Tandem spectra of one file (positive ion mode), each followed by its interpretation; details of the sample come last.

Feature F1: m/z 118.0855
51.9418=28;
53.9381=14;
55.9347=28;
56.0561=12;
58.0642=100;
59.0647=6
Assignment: The ion is C5H12NO2+. Likely class: Carboxylic acids and derivatives. (p = 0.97). It comes off at 0.1 min.
Annotated peaks: 58.0642 C3H8N+

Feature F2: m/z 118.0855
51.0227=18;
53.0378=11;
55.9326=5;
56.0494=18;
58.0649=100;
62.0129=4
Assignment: The ion is C5H12NO2+. (p = 0.91). It comes off at 0.1 min.
Annotated peaks: 51.0227 C4H3+; 53.0378 C4H5+; 56.0494 C3H6N+; 58.0649 C3H8N+

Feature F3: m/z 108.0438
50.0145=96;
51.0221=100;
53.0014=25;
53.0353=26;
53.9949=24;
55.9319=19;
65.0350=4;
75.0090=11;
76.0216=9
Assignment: Likely formula C6H5NO ([M+H]+, ion C6H6NO+). (p = 0.95). It comes off at 0.4 min.
Annotated peaks: 51.0221 C4H3+; 53.0014 C3HO+

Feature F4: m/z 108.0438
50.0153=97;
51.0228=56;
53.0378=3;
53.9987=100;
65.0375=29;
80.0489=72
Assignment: The ion is C6H6NO+. (p = 0.99). It comes off at 0.4 min.
Annotated peaks: 51.0228 C4H3+; 53.9987 C2NO+; 65.0375 C5H5+; 80.0489 C5H6N+

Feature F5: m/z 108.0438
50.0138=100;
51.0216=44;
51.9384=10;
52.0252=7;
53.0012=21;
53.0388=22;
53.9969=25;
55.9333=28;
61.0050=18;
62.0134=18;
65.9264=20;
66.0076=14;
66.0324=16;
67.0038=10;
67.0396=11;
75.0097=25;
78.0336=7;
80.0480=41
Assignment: The ion is C6H6NO+. (p = 0.94). It comes off at 0.4 min.
Annotated peaks: 51.0216 C4H3+; 53.0012 C3HO+; 53.0388 C4H5+; 53.9969 C2NO+; 66.0324 C4H4N+; 78.0336 C5H4N+; 80.0480 C5H6N+

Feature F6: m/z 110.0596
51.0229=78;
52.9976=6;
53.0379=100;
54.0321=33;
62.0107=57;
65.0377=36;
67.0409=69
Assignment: Likely formula C6H7NO ([M+H]+, ion C6H8NO+). (p = 0.91). It comes off at 0.5 min.
Chance of each structure for C6H7NO [M+H]+: Vince lactam, O=C1NC2C=CC1C2, p=0.14; 3-Aminophenol, Nc1cccc(O)c1, p=0.07; 6-Methyl-3-hydroxypyridine, Cc1ccc(O)cn1, p=0.04; other, p=0.75
Annotated peaks: 51.0229 C4H3+; 53.0379 C4H5+; 54.0321 C3H4N+; 65.0377 C5H5+

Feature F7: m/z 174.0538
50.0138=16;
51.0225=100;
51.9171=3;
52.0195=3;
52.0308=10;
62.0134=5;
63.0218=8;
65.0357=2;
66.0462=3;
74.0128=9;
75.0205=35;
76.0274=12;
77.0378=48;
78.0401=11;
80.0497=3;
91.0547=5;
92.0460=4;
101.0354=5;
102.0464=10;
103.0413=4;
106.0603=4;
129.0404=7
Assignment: The ion is C10H8NO2+. (p = 0.98). It comes off at 0.5 min.
Annotated peaks: 51.0225 C4H3+; 63.0218 C5H3+; 77.0378 C6H5+; 91.0547 C7H7+

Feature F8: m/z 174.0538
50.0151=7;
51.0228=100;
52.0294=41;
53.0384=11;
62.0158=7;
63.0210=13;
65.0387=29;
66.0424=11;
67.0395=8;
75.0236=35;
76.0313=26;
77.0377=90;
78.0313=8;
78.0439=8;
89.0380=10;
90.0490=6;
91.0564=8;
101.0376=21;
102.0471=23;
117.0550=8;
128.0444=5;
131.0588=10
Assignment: The ion is C10H8NO2+. (p = 0.98). It comes off at 0.5 min.
Annotated peaks: 51.0228 C4H3+; 53.0384 C4H5+; 65.0387 C5H5+; 77.0377 C6H5+; 89.0380 C7H5+; 101.0376 C8H5+

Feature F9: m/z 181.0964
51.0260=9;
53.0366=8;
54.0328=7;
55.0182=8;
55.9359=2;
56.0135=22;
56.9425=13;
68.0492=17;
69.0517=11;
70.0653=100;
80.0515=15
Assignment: The ion is C9H13N2O2+. (p = 1.00). It comes off at 0.5 min.
Annotated peaks: 54.0328 C3H4N+; 55.0182 C3H3O+; 56.0135 C2H2NO+; 68.0492 C4H6N+; 70.0653 C4H8N+

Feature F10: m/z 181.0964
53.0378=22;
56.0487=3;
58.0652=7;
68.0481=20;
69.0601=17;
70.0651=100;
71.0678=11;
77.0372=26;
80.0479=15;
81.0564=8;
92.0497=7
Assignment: The ion is C9H13N2O2+. (p = 0.99). It comes off at 0.5 min.
Annotated peaks: 53.0378 C4H5+; 58.0652 C3H8N+; 68.0481 C4H6N+; 70.0651 C4H8N+; 77.0372 C6H5+; 80.0479 C5H6N+; 92.0497 C6H6N+

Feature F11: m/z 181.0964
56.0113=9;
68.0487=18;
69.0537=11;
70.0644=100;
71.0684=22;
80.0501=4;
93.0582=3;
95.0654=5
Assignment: The ion is C9H13N2O2+. (p = 0.99). It comes off at 0.6 min.
Annotated peaks: 56.0113 C2H2NO+; 68.0487 C4H6N+; 70.0644 C4H8N+

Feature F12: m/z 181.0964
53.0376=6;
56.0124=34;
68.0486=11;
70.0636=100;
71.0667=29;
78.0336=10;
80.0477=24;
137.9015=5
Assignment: The ion is C9H13N2O2+. (p = 1.00). It comes off at 0.6 min.
Annotated peaks: 53.0376 C4H5+; 56.0124 C2H2NO+; 68.0486 C4H6N+; 70.0636 C4H8N+; 78.0336 C5H4N+; 80.0477 C5H6N+

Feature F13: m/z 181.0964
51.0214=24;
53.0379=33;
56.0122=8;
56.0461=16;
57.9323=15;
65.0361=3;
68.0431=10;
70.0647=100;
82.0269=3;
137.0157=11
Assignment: The ion is C9H13N2O2+. (p = 1.00). It comes off at 0.6 min.
Annotated peaks: 51.0214 C4H3+; 53.0379 C4H5+; 56.0122 C2H2NO+; 70.0647 C4H8N+

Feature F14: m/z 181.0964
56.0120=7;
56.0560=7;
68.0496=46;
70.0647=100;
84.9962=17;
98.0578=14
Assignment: The ion is C9H13N2O2+. (p = 0.99). It comes off at 0.6 min.
Annotated peaks: 56.0120 C2H2NO+; 68.0496 C4H6N+; 70.0647 C4H8N+

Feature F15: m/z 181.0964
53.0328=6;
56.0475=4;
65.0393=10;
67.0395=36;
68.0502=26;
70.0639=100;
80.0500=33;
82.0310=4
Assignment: The ion is C9H13N2O2+. (p = 0.99). It comes off at 0.6 min.
Annotated peaks: 65.0393 C5H5+; 68.0502 C4H6N+; 70.0639 C4H8N+; 80.0500 C5H6N+

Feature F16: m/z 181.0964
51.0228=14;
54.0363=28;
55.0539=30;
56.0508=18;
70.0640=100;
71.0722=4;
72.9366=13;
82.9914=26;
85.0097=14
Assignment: The ion is C9H13N2O2+. (p = 0.99). It comes off at 0.6 min.
Annotated peaks: 51.0228 C4H3+; 55.0539 C4H7+; 56.0508 C3H6N+; 70.0640 C4H8N+

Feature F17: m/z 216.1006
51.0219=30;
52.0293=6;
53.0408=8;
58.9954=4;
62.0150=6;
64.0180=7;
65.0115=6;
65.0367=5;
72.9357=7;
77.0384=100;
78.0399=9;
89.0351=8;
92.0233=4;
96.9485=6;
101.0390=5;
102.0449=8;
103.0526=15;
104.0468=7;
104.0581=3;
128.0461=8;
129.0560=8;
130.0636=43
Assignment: Best ion formula, uncertain: C13H14NO2+. (p = 0.74). It comes off at 0.8 min.
Annotated peaks: 51.0219 C4H3+; 64.0180 C4H2N+; 77.0384 C6H5+; 101.0390 C8H5+; 103.0526 C8H7+; 130.0636 C9H8N+

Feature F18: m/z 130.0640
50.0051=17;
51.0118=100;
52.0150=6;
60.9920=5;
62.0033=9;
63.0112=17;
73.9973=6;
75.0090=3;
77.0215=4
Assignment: The ion is C9H8N+. Possibly formed in the source. (p = 0.99). It comes off at 0.8 min.
Annotated peaks: 62.0033 C4N+

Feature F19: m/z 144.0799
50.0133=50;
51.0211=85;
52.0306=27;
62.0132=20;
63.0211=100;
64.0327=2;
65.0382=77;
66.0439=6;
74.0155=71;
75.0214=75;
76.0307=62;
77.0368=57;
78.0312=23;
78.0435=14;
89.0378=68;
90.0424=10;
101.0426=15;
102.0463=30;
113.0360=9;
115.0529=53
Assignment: The ion is C10H10N+. Likely class: Quinolines and derivatives. (p = 1.00). It comes off at 0.8 min.
Annotated peaks: 51.0211 C4H3+; 63.0211 C5H3+; 65.0382 C5H5+; 77.0368 C6H5+; 89.0378 C7H5+; 115.0529 C9H7+

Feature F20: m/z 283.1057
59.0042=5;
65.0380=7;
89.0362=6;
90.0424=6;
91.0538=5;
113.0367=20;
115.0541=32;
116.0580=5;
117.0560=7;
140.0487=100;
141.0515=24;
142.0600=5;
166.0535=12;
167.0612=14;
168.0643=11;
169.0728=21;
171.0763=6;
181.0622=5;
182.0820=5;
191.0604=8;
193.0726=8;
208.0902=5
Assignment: Likely formula C16H14N2O3 ([M+H]+, ion C16H15N2O3+). Likely class: Harmala alkaloids. (p = 0.93). It comes off at 0.9 min.
Chance of each structure for C16H14N2O3 [M+H]+: COC(=O)CCC(=O)c1nccc2c1[nH]c1ccccc12 (in silico), p=0.06; O=C(O)CCCC(=O)c1nccc2c1[nH]c1ccccc12 (in silico), p=0.04; other, p=0.90
Annotated peaks: 65.0380 C5H5+; 91.0538 C7H7+; 113.0367 C9H5+; 115.0541 C9H7+; 140.0487 C10H6N+; 167.0612 C11H7N2+; 168.0643 C8H10NO3+; 191.0604 C13H7N2+

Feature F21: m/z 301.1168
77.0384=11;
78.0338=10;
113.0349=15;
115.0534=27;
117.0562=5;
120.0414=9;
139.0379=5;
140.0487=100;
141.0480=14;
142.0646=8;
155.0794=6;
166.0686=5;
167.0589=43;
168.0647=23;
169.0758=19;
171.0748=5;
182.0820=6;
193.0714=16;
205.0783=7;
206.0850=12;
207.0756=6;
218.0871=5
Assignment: Likely formula C16H16N2O4 ([M+H]+, ion C16H17N2O4+). Likely class: Harmala alkaloids. (p = 0.95). It comes off at 1.0 min.
Chance of each structure for C16H16N2O4 [M+H]+: 3,4,5-trihydroxy-1-(9H-pyrido[3,4-b]indol-1-yl)pentan-1-one, O=C(CC(O)C(O)CO)c1nccc2c1[nH]c1ccccc12, p=0.47; O=C(c1nccc2c1[nH]c1ccccc12)C(O)CC(O)CO (in silico), p=0.03; other, p=0.50
Annotated peaks: 77.0384 C6H5+; 78.0338 C5H4N+; 113.0349 C4H5N2O2+; 115.0534 C9H7+; 139.0379 C7H7O3+; 140.0487 C10H6N+; 142.0646 C10H8N+; 155.0794 C7H11N2O2+; 167.0589 C11H7N2+; 168.0647 C8H10NO3+; 169.0758 C11H9N2+; 171.0748 C7H11N2O3+; 182.0820 C9H12NO3+; 207.0756 C10H11N2O3+

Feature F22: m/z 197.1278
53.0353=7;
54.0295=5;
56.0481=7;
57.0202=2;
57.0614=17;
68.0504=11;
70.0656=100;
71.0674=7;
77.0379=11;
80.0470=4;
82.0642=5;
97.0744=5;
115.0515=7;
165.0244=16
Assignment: Likely formula C10H16N2O2 ([M+H]+, ion C10H17N2O2+). (p = 0.91). It comes off at 1.0 min.
Annotated peaks: 56.0481 C3H6N+; 68.0504 C4H6N+; 70.0656 C4H8N+; 77.0379 C6H5+; 82.0642 C5H8N+; 97.0744 C5H9N2+

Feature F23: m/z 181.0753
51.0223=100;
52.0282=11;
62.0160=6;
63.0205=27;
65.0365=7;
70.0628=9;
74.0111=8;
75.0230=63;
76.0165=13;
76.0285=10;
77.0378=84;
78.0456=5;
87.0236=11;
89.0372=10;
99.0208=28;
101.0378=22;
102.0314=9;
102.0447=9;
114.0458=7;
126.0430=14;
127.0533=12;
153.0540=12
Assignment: The ion is C12H9N2+. (p = 0.96). It comes off at 1.0 min.
Annotated peaks: 51.0223 C4H3+; 77.0378 C6H5+; 89.0372 C7H5+; 101.0378 C8H5+; 127.0533 C10H7+

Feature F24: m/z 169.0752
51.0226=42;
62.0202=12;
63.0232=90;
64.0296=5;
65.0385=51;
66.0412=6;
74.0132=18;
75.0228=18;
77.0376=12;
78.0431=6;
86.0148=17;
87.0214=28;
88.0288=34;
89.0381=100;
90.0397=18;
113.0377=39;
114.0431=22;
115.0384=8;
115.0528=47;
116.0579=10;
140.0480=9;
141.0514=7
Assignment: The ion is C11H9N2+. (p = 1.00). It comes off at 1.0 min.
Annotated peaks: 51.0226 C4H3+; 63.0232 C5H3+; 65.0385 C5H5+; 77.0376 C6H5+; 89.0381 C7H5+; 113.0377 C9H5+; 115.0528 C9H7+; 140.0480 C10H6N+

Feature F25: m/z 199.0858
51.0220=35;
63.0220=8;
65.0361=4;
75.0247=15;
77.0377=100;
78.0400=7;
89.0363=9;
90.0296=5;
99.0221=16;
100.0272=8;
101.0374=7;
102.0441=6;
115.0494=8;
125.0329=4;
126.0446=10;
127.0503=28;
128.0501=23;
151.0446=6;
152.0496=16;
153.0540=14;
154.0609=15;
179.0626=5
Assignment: Likely formula C12H10N2O ([M+H]+, ion C12H11N2O+). (p = 0.97). It comes off at 1.0 min.
Annotated peaks: 51.0220 C4H3+; 63.0220 C5H3+; 77.0377 C6H5+; 101.0374 C8H5+; 128.0501 C9H6N+; 152.0496 C11H6N+

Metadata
Organism: Antarctic bacteria
MS platform: Agilent QTOF
Preparation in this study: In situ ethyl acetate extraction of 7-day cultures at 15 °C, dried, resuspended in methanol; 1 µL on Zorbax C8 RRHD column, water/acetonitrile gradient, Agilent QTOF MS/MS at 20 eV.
Medium: IMA
Dataset: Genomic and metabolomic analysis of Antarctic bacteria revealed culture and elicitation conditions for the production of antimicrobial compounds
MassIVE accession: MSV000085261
